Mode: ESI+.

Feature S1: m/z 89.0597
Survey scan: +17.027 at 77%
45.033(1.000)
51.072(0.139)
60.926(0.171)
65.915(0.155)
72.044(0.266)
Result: Composition C4H9O2+; not identified further. Possibly formed in the source. RT = 12.2 min CE 35.
Peak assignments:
- 45.033 C2H5O+ loss of C2H4O

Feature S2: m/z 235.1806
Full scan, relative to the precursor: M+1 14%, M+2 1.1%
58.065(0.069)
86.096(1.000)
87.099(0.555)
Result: Ion C14H23N2O+, likely [M+H]+ of C14H22N2O; structure open. Likely class: Benzene and substituted derivatives. RT = 12.2 min CE 35.
Peak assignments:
- 86.096 C5H12N+
- 58.065 C3H8N+

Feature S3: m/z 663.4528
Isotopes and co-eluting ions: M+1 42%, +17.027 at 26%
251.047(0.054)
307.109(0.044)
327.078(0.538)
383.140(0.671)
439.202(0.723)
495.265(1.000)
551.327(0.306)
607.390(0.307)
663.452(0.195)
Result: Unknown. RT = 12.2 min CE 35.

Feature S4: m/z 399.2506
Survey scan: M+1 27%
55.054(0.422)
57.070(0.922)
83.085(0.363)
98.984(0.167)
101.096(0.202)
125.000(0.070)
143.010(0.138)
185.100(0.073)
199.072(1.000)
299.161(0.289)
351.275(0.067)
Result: Tri(butoxyethyl)phosphate, CCCCOCCOP(=O)(OCCOCCCC)OCCOCCCC or a close isomer (C18H39O7P, [M+H]+). Likely class: Organic phosphoric acids and derivatives. RT = 12.2 min CE 35.
Possible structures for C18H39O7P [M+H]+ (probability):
- Tri(butoxyethyl)phosphate, CCCCOCCOP(=O)(OCCOCCCC)OCCOCCCC, p=48%
- other, p=52%
Peak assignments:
- 299.161 C12H28O6P+
- 199.072 C6H16O5P+
- 143.010 C2H8O5P+
- 125.000 C2H6O4P+
- 101.096 C6H13O+
- 98.984 H4O4P+
- 83.085 C6H11+
- 57.070 C4H9+
- 55.054 C4H7+

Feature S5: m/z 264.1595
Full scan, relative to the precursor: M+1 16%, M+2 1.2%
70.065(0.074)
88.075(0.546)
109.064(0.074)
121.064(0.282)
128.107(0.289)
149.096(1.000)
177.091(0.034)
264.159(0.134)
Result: Composition C15H22NO3+; not identified further. Likely class: Organooxygen compounds. RT = 12.2 min CE 35.
Peak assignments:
- 264.159 C15H22NO3+ (precursor)
- 149.096 C10H13O+
- 128.107 C7H14NO+
- 121.064 C8H9O+
- 109.064 C7H9O+
- 88.075 C4H10NO+
- 70.065 C4H8N+

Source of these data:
Organism or sample type: Homo sapiens
Acquired on: Thermo Orbitrap Fusion Lumos Tribrid
Study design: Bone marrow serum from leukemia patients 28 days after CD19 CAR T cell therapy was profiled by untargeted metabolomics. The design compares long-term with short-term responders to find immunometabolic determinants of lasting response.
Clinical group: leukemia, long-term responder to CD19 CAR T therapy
Material: bone marrow serum
Time: day 28 after CAR T infusion
Method: HILIC positive
Treatment: CD19 CAR T cell therapy
Project: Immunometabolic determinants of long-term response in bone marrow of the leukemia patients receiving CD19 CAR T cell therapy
